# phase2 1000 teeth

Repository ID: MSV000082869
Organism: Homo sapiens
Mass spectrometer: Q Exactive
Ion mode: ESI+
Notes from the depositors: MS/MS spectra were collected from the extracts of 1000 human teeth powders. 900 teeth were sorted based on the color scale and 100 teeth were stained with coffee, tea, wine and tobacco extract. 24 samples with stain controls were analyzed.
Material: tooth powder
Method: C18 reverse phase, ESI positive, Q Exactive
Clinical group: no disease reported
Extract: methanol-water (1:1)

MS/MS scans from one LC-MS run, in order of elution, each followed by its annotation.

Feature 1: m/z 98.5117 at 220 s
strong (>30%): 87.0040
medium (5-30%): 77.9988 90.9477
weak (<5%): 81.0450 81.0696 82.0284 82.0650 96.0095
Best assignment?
No confident match or formula.

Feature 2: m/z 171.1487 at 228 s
strong (>30%): 88.9524 89.0708 [C3H9N2O+] 171.1488 [C9H19N2O+ (precursor)]
medium (5-30%): 83.0854 [C6H11+] 100.1116 [C6H14N+] 106.9630 111.0802 [C7H11O+] 124.9733 126.0543 147.9692
weak (<5%): 81.0700 84.0443 84.0808 86.0599 88.9076 90.9473 107.0852 [C8H11+] 117.8995 125.0958 129.0645 129.1021 129.9586 129.9778 139.0751 147.9893 153.0903 156.0932 165.9797
What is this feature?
Ion C9H19N2O+, likely [M+H]+ of C9H18N2O; structure open.
Ranked candidates for C9H18N2O [M+H]+: 2-amino-N-cyclohexylpropanamide, CC(N)C(=O)NC1CCCCC1, p=14%; 1-Cyclohexyl-3-ethylurea, CCNC(=O)NC1CCCCC1, p=6%; something else, p=80%

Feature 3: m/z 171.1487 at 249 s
strong (>30%): 89.0708 [C3H9N2O+] 171.1489 [C9H19N2O+ (precursor)]
medium (5-30%): 83.0854 [C6H11+] 88.9524 106.9631 147.9695
weak (<5%): 79.0543 84.0443 84.0806 86.0600 [C4H8NO+] 90.9474 93.0699 98.0599 100.1117 107.0848 108.9589 111.0805 117.9581 124.9532 124.9732 125.0701 125.0959 126.0545 129.0655 129.1021 135.0803 147.9886 153.0905
What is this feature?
Ion C9H19N2O+, likely [M+H]+ of C9H18N2O; structure open.
Ranked candidates for C9H18N2O [M+H]+: 2-amino-N-cyclohexylpropanamide, CC(N)C(=O)NC1CCCCC1, p=14%; 1-Cyclohexyl-3-ethylurea, CCNC(=O)NC1CCCCC1, p=6%; something else, p=80%

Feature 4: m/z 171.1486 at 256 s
strong (>30%): 89.0708 [C3H9N2O+] 171.1488 [C9H19N2O+ (precursor)]
medium (5-30%): 83.0855 [C6H11+] 88.9525 106.9628 126.0545 147.9693
weak (<5%): 84.0444 84.0804 86.0598 [C4H8NO+] 86.0968 90.9475 98.0596 100.1115 [C6H14N+] 106.9425 107.0854 111.0802 115.0857 124.9732 125.0702 126.0910 129.1016 130.0494 143.0812 143.1171 147.9444 153.0908 165.9799
Best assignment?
Ion C9H19N2O+, likely [M+H]+ of C9H18N2O; structure open.
Ranked candidates for C9H18N2O [M+H]+: 2-amino-N-cyclohexylpropanamide, CC(N)C(=O)NC1CCCCC1, p=14%; 1-Cyclohexyl-3-ethylurea, CCNC(=O)NC1CCCCC1, p=6%; something else, p=80%

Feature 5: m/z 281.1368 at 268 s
strong (>30%): 107.0852 [C8H11+] 135.0800 [C9H11O+]
medium (5-30%): 83.0490 [C5H7O+] 85.0282 [C4H5O2+] 91.0387 [C3H7O3+] 111.0437 [C6H7O2+] 119.0852 [C9H11+] 129.0542 [C6H9O3+] 147.0647 [C6H11O4+]
weak (<5%): 81.0334 [C5H5O+] 87.0439 91.0538 99.0438 103.0386 105.0695 281.1364 [C15H21O5+ (precursor)]
Identity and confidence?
The ion is C15H21O5+.
Ranked candidates for C15H22O6 [M+H-H2O]+: Cc1ccc(C2OC(CO)C(O)C(C(O)CO)O2)cc1C, p=9%; Cc1ccc(C2OCC(O)C(C(O)C(O)CO)O2)c(C)c1, p=5%; something else, p=86%

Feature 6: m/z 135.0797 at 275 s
strong (>30%): 107.0853 [C8H11+]
medium (5-30%): 91.0540 [C7H7+] 105.0697 [C8H9+] 107.0490 [C7H7O+] 135.0800 [C9H11O+ (precursor)]
weak (<5%): 79.0541 [C6H7+] 93.0698 95.0486 109.0648
What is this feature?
The ion is C9H11O+.

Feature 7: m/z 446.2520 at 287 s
strong (>30%): 133.0644 [C9H9O+]
medium (5-30%): 113.0594 [C6H9O2+] 119.0852 [C9H11+] 263.1270 [C15H19O4+] 281.1374 [C15H21O5+]
weak (<5%): 85.0647 91.0540 95.0489 105.0696 107.0855 131.0700 [C6H11O3+] 133.0997 135.0801 151.0749
Identity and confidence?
Ion C25H36NO6+, likely [M+NH4]+ of C25H32O6; structure open.
Ranked candidates for C25H32O6 [M+NH4]+: Cc1ccc(C2OC3COC(c4ccc(C(C)C)cc4)OC3C(C(O)CO)O2)cc1C, p=18%; Cc1ccc(C2OCC3OC(c4ccc(C(C)C)cc4)OC(C(O)CO)C3O2)cc1C, p=10%; Cc1ccc(C2OC(C(O)CO)C3OC(c4ccc(C)c(C)c4)OC(C)C3O2)cc1C, p=5%; something else, p=67%

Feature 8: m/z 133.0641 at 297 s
strong (>30%): 105.0696 [C8H9+] 133.0645 [C9H9O+ (precursor)]
medium (5-30%): 79.0542 [C6H7+] 103.0538 [C8H7+] 123.0801
weak (<5%): 88.0214 89.0018 95.0489 98.0071 109.0644
Annotation?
The ion is C9H9O+. Class: Benzene and substituted derivatives.

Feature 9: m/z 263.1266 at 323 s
strong (>30%): 81.0697 [C6H9+] 95.0490 [C6H7O+] 95.0853 [C7H11+] 109.1009 [C8H13+] 123.1165 [C9H15+] 133.0643 [C9H9O+] 133.1007 [C10H13+] 245.2262 263.1265 [C15H19O4+ (precursor)]
medium (5-30%): 79.0541 [C6H7+] 83.0858 [C6H11+] 91.0541 [C7H7+] 93.0699 [C7H9+] 97.1013 [C7H13+] 107.0855 [C8H11+] 113.0588 [C6H9O2+] 113.8692 119.0852 [C9H11+] 121.1007 [C9H13+] 135.1167 [C10H15+] 137.0960 [C9H13O+] 147.1169 [C11H15+] 157.1009 [C12H13+] 161.1316 [C12H17+] 163.1480 [C12H19+] 189.1623 244.7778
What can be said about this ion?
The ion is C15H19O4+.

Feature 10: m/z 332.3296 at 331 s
strong (>30%): 119.0852 [C9H11+] 332.3301 [C23H42N+ (precursor)]
medium (5-30%): 212.2367 [C14H30N+]
weak (<5%): 91.0540 [C7H7+] 117.0695 214.2521
What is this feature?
The ion is C23H42N+.

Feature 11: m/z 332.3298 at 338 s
strong (>30%): 91.0540 [C7H7+] 332.3300 [C23H42N+ (precursor)]
medium (5-30%): 240.2678 [C16H34N+]
weak (<5%): 119.0852 [C9H11+] 317.1288
What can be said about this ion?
[M]+ of C23H42N: Benzyl-dimethyl-tetradecylammonium, CCCCCCCCCCCCCC[N+](C)(C)Cc1ccccc1, or an isomer much like it. Class: Benzene and substituted derivatives.
Ranked candidates for C23H42N [M]+: Benzyl-dimethyl-tetradecylammonium, CCCCCCCCCCCCCC[N+](C)(C)Cc1ccccc1, p=99%; something else, p=1%

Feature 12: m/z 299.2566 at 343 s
strong (>30%): 81.0698 [C6H9+] 83.0854 [C6H11+] 95.0852 [C7H11+] 97.1009 [C7H13+] 99.0801 [C6H11O+] 109.1008 [C8H13+] 111.1165 [C8H15+] 299.2589 [C18H35O3+ (precursor)]
medium (5-30%): 85.0648 107.0851 [C8H11+] 119.0853 [C9H11+] 121.1007 [C9H13+] 123.1164 [C9H15+] 125.1321 [C9H17+] 127.1113 [C8H15O+] 133.1008 [C10H13+] 135.1162 [C10H15+] 137.1319 [C10H17+] 147.1164 [C11H15+] 149.1320 [C11H17+] 151.1476 [C11H19+] 161.1322 [C12H17+] 163.1474 [C12H19+] 175.1477 189.1630 245.2253 [C18H29+] 253.2518 263.2359 [C18H31O+]
Annotation?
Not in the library, but it fragments like FA 18:2 offset by +18.0106 = +H2O. That gives C18H35O3+. Probably water added: a hydrated form, or a less dehydrated ion of the same compound; the site is not known. The formula is firmer than the structure.

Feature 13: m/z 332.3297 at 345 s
strong (>30%): 91.0540 [C7H7+] 332.3300 [C23H42N+ (precursor)]
medium (5-30%): 119.0853 [C9H11+] 240.2679 [C16H34N+]
weak (<5%): 81.0698 105.0696 146.1042 149.0598 150.0908 169.0855 184.0518 304.1085
What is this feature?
[M]+ of C23H42N: Benzyl-dimethyl-tetradecylammonium, CCCCCCCCCCCCCC[N+](C)(C)Cc1ccccc1, or an isomer much like it.
Ranked candidates for C23H42N [M]+: Benzyl-dimethyl-tetradecylammonium, CCCCCCCCCCCCCC[N+](C)(C)Cc1ccccc1, p=96%; something else, p=4%

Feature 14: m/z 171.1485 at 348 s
strong (>30%): 89.0708 [C3H9N2O+] 171.1488 [C9H19N2O+ (precursor)]
medium (5-30%): 83.0854 [C6H11+] 88.9524 143.0851 147.9688 156.0931
weak (<5%): 75.0897 79.0899 84.0442 86.0599 88.9318 90.9474 93.0695 95.0488 98.0601 100.1117 [C6H14N+] 106.9628 107.0850 111.0802 [C7H11O+] 125.0711 126.0547 129.1016 141.0691 153.0899
Best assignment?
Ion C9H19N2O+, likely [M+H]+ of C9H18N2O; structure open.
Ranked candidates for C9H18N2O [M+H]+: 2-amino-N-cyclohexylpropanamide, CC(N)C(=O)NC1CCCCC1, p=10%; something else, p=90%

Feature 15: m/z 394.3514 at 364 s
strong (>30%): 89.0595 133.0855 195.1221 [C8H19O5+]
medium (5-30%): 107.0700 [C4H11O3+] 151.0961 [C6H15O4+] 177.1116
weak (<5%): 85.1010 377.3254
What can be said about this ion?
Ion C21H48NO5+, likely [M+NH4]+ of C21H44O5; structure open.
Ranked candidates for C21H44O5 [M+NH4]+: 2-[2-[2-(2-tridecoxyethoxy)ethoxy]ethoxy]ethanol, CCCCCCCCCCCCCOCCOCCOCCOCCO, p=13%; 2-[2-[2-(2-tridecan-7-yloxyethoxy)ethoxy]ethoxy]ethanol, CCCCCCC(CCCCCC)OCCOCCOCCOCCO, p=6%; CCCCCCCCCCCC(C)OCCOCCOCCOCCO (in silico), p=4%; something else, p=77%

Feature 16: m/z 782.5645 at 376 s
strong (>30%): 86.0964 [C5H12N+] 146.9815 [C2H5NaO4P+] 307.2622 [C20H35O2+] 599.4999 782.5654 [C42H82NNaO8P+ (precursor)]
medium (5-30%): 81.0699 [C6H9+] 83.0856 [C6H11+] 89.0596 95.0854 [C7H11+] 109.1010 [C8H13+] 133.0857 184.0732 577.5187 [C37H69O4+] 723.4921 [C39H73NaO8P+]
weak (<5%): 79.0543 85.1010 91.0541 93.0696 97.1011 [C7H13+] 107.0851 121.1013 123.1167 [C9H15+] 124.9997 135.1165 149.1319 177.1121 265.2519 441.2409
What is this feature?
Ion formula probably C42H82NNaO8P+.

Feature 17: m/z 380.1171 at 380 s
strong (>30%): 232.0286 [C4H10NO10+] 380.1172 [C14H22NO11+ (precursor)]
medium (5-30%): 168.0571 [C12H8O+•] 196.0518 [C13H8O2+•] 352.0860 [C12H18NO11+]
weak (<5%): 109.0647 109.1010 132.0805 137.0957 149.0958 [C10H13O+] 160.0755 161.0832 162.0909 179.0254 181.0285 189.9816 287.1067 302.0933 307.0516 316.1098 323.0833 336.0544 [C11H14NO11+] 337.0626 338.0706 339.0782 344.1406 352.1240 365.0944
Best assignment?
Precursor ion composition C14H22NO11+; no structure assigned.

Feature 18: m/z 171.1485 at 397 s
strong (>30%): 89.0708 [C3H9N2O+] 171.1487 [C9H19N2O+ (precursor)]
medium (5-30%): 83.0854 [C6H11+] 100.1116 [C6H14N+] 111.0801 [C7H11O+]
weak (<5%): 88.9081 93.0699 98.0450 107.0852 113.0594 125.0960 130.1591 136.9164 143.0826 147.9445 147.9684 153.0906
Identity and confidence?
Ion C9H19N2O+, likely [M+H]+ of C9H18N2O; structure open.
Ranked candidates for C9H18N2O [M+H]+: 1-Cyclohexyl-3-ethylurea, CCNC(=O)NC1CCCCC1, p=23%; 2-amino-N-cyclohexylpropanamide, CC(N)C(=O)NC1CCCCC1, p=7%; something else, p=70%

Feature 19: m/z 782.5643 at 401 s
strong (>30%): 86.0962 [C5H12N+] 146.9812 [C2H5NaO4P+] 599.4990 [C37H68NaO4+]
medium (5-30%): 81.0698 [C6H9+] 95.0852 [C7H11+] 577.5172 723.4913 [C39H73NaO8P+] 782.5645 [C42H82NNaO8P+ (precursor)]
weak (<5%): 83.0854 [C6H11+] 85.1010 93.0696 97.1009 107.0852 109.1008 [C8H13+] 111.1165 121.1007 123.1163 135.1163 239.2361 265.2517 441.2364 467.2515
What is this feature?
Lipid PC 34:1 (C42H82NO8P, [M+Na]+); chains and positions are not fixed.

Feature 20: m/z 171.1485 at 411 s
strong (>30%): 89.0707 [C3H9N2O+] 171.1487 [C9H19N2O+ (precursor)]
medium (5-30%): 83.0855 [C6H11+] 93.0697 [C7H9+] 95.0853 [C7H11+] 97.0646 [C6H9O+] 100.1118 [C6H14N+] 107.0852 [C8H11+] 111.0801 [C7H11O+] 135.1163 153.1269
weak (<5%): 79.0540 [C6H7+] 80.0252 81.0698 [C6H9+] 83.0490 90.9476 98.0599 109.1010 [C8H13+] 111.1166 [C8H15+] 113.0592 125.0956 [C8H13O+] 129.9580 147.9446 147.9685
Best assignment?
Ion C9H19N2O+, likely [M+H]+ of C9H18N2O; structure open.
Ranked candidates for C9H18N2O [M+H]+: 1-Cyclohexyl-3-ethylurea, CCNC(=O)NC1CCCCC1, p=9%; 2-amino-N-cyclohexylpropanamide, CC(N)C(=O)NC1CCCCC1, p=7%; something else, p=84%

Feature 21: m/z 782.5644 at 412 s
strong (>30%): 86.0963 [C5H12N+] 146.9813 [C2H5NaO4P+] 599.4993 723.4913 [C39H73NaO8P+] 782.5648 [C42H82NNaO8P+ (precursor)]
medium (5-30%): 81.0698 [C6H9+] 95.0853 [C7H11+] 109.1009 [C8H13+] 577.5176 [C37H69O4+]
weak (<5%): 83.0854 [C6H11+] 85.1011 93.0695 97.1009 111.1166 121.1008 123.1165 135.1164 164.9915 184.0730 265.2520 441.2363 467.2514
Annotation?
Lipid PC 34:1 (C42H82NO8P, [M+Na]+); chains and positions are not fixed.

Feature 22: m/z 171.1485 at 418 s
strong (>30%): 89.0708 [C3H9N2O+] 171.1488 [C9H19N2O+ (precursor)]
medium (5-30%): 83.0854 [C6H11+] 100.1119 [C6H14N+] 111.0801 [C7H11O+]
weak (<5%): 84.0444 93.0696 100.9698 107.0850 113.0595 125.0961 135.0804 147.9687 154.0860 166.1236
Which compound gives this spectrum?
Ion C9H19N2O+, likely [M+H]+ of C9H18N2O; structure open.
Ranked candidates for C9H18N2O [M+H]+: 1-Cyclohexyl-3-ethylurea, CCNC(=O)NC1CCCCC1, p=23%; 2-amino-N-cyclohexylpropanamide, CC(N)C(=O)NC1CCCCC1, p=7%; something else, p=70%
